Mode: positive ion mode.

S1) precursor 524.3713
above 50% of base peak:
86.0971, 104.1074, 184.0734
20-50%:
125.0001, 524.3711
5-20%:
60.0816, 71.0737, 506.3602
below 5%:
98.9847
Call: Fragments: 184.0734 C5H15NO4P+, 125.0001 C2H6O4P+, 104.1074 C5H14NO+, 86.0971 C5H12N+. Lipid: LPC 18:0 (C26H54NO7P, [M+H]+). Energy setting: 27.5.

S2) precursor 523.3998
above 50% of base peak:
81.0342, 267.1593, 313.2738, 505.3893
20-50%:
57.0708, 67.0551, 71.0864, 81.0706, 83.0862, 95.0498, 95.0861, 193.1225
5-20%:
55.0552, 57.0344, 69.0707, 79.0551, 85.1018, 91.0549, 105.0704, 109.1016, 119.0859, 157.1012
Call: Ion C31H55O6+, likely [M+H]+ of C31H54O6; structure open. Estimated probability 0.82. Energy setting: 27.5.

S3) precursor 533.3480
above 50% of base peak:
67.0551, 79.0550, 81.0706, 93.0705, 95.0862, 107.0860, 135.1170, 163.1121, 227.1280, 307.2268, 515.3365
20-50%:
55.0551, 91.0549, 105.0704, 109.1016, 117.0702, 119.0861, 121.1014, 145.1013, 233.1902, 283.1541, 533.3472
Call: Ion formula probably C31H49O7+. Estimated probability 0.89. Energy setting: 27.5.

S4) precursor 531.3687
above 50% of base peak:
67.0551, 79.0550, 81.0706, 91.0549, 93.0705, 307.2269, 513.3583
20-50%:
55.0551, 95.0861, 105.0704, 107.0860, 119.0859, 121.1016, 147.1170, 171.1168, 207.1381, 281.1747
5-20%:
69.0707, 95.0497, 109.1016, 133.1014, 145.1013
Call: The ion is C32H51O6+. Estimated probability 0.94. Energy setting: 27.5.

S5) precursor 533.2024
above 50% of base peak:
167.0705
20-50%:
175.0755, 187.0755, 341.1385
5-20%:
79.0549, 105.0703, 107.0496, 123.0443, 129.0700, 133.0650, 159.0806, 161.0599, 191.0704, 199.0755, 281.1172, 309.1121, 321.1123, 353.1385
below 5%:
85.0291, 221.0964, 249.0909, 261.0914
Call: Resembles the [M+H-H2O]+ spectrum of Dehydrodiconiferyl alcohol 4-O-beta-D-glucopyranoside (COc1cc(C2Oc3c(OC)cc(C=CCO)cc3C2CO)ccc1OC1OC(CO)C(O)C(O)C1O, m/z 503.1912); the precursor differs by +CH2O. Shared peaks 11, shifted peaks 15. Ion formula C27H33O11+. The scaffold is a hypothesis. Energy setting: 27.5.

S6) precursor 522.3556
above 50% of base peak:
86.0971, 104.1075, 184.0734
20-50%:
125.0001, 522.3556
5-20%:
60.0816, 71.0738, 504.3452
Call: [M+H]+ of LPC 18:1, C26H52NO7P (rule-based lipid annotation). The chain is known only by its carbons and double bonds. Energy setting: 27.5.

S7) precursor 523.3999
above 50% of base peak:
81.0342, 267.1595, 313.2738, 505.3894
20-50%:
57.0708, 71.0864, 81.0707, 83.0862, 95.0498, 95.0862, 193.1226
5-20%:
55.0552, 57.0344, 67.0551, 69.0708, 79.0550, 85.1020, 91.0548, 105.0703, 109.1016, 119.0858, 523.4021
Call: Ion C31H55O6+, likely [M+H]+ of C31H54O6; structure open. Estimated probability 0.82. Energy setting: 27.5.

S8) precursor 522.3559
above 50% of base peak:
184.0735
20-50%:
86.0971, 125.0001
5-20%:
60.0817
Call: Lipid: LPC 18:1 (C26H52NO7P, [M+H]+). Energy setting: 27.5.

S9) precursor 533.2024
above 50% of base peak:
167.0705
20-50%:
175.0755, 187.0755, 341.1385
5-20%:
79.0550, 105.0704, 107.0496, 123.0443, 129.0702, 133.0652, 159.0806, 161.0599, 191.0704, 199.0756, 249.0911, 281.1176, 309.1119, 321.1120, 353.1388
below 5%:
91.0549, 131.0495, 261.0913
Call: Level 3: related to the [M+H-H2O]+ ion of Dehydrodiconiferyl alcohol 4-O-beta-D-glucopyranoside, COc1cc(C2Oc3c(OC)cc(C=CCO)cc3C2CO)ccc1OC1OC(CO)C(O)C(O)C1O, with +CH2O (+30.0106 Da). 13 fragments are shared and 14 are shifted. Ion formula C27H33O11+. The scaffold is a hypothesis. Energy setting: 27.5.

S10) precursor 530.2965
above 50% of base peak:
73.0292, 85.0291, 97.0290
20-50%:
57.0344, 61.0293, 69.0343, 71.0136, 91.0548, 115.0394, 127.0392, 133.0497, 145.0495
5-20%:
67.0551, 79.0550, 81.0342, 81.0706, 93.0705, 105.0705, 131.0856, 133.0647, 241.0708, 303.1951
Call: Fragment formulas: 97.0290 C5H5O2+, 85.0291 C4H5O2+, 73.0292 C3H5O2+. Ion C26H44NO10+, likely [M+NH4]+ of C26H40O10; structure open. Estimated probability 0.97. Energy setting: 27.5.

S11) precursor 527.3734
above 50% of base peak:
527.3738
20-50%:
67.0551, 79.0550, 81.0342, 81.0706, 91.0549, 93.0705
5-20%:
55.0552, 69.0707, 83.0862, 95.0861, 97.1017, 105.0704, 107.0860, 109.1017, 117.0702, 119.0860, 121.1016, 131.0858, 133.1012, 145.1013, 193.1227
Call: The ion is C33H51O5+. Estimated probability 0.97. Energy setting: 27.5.

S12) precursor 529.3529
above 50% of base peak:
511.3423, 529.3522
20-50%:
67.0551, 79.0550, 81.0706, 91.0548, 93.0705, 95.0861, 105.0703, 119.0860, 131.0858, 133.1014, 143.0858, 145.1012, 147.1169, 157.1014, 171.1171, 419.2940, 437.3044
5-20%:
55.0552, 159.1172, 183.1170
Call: The ion is C32H49O6+. Estimated probability 0.99. Energy setting: 27.5.

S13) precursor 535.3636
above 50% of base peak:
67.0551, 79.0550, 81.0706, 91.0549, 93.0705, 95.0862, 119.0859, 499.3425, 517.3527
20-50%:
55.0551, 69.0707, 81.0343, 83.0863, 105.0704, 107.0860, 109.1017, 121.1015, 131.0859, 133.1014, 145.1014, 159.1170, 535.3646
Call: Fragments: 517.3527 C31H49O6+, 81.0706 C6H9+, 67.0551 C5H7+. The ion is C31H51O7+. Estimated probability 0.93. Energy setting: 27.5.

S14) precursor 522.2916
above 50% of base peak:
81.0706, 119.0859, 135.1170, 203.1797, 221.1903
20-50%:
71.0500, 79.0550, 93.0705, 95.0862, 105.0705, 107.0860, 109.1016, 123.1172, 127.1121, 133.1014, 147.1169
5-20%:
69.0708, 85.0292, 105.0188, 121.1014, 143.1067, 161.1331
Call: Main product ions: 203.1797 C15H23+, 135.1170 C10H15+, 119.0859 C9H11+, 81.0706 C6H9+. Ion C24H44NO11+, likely [M+NH4]+ of C24H40O11; structure open. Estimated probability 0.94. Energy setting: 27.5.

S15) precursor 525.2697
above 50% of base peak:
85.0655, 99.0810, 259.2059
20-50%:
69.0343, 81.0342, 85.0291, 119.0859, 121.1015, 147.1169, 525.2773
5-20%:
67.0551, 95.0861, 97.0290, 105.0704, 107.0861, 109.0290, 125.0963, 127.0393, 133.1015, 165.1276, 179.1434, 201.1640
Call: The ion is C27H41O10+. Estimated probability 0.96. Energy setting: 27.5.

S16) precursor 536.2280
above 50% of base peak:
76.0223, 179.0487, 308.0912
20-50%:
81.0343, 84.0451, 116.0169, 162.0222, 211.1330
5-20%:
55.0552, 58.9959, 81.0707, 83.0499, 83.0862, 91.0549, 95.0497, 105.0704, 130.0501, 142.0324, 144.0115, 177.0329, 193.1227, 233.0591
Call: Assigned ions: 308.0912 C10H18N3O6S+, 162.0222 C5H8NO3S+, 76.0223 C2H6NS+. Ion C22H38N3O10S+, likely [M+H]+ of C22H37N3O10S; structure open. Class: Carboxylic acids and derivatives. Estimated probability 0.98. Energy setting: 27.5.

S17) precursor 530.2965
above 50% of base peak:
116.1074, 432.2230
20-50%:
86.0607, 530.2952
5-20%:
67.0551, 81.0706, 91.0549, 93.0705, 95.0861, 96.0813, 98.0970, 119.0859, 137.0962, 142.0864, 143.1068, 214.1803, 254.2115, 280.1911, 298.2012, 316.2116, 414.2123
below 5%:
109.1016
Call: Ion formula probably C26H44NO10+. Estimated probability 0.89. Energy setting: 27.5.

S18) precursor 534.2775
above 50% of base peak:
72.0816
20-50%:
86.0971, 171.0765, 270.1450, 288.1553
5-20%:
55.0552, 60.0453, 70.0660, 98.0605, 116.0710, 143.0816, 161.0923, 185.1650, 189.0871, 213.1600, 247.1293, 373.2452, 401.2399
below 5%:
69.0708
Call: Ion C22H40N5O10+, likely [M+H]+ of C22H39N5O10; structure open. Class: Carboxylic acids and derivatives. Estimated probability 0.99. Energy setting: 27.5.
Chance of each structure for C22H39N5O10 [M+H]+: CC(C)CC(NC(=O)C(NC(=O)C(NC(=O)C(N)CO)C(C)O)C(C)C)C(=O)NC(CC(=O)O)C(=O)O (in silico) (0.11) | not listed (0.89)

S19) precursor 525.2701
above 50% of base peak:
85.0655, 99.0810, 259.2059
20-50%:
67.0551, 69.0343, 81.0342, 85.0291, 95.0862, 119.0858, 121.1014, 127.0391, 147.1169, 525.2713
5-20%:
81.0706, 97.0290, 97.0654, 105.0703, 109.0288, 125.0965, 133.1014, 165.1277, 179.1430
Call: Assigned ions: 259.2059 C18H27O+, 99.0810 C6H11O+, 85.0655 C5H9O+. The ion is C27H41O10+. Estimated probability 0.96. Energy setting: 27.5.

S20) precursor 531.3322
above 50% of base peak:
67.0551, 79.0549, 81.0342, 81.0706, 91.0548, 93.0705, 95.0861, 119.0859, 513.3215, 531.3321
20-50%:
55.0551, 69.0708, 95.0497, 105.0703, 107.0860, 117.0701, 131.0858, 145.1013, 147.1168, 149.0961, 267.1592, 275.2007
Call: Ion formula probably C31H47O7+. Estimated probability 0.77. Energy setting: 27.5.

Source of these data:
Organism listed for the study: Solanum nigrum
Acquired on: Q Exactive
Title: Reference metabolome of Solanum nigrum, several tissues, redundant spectra removed
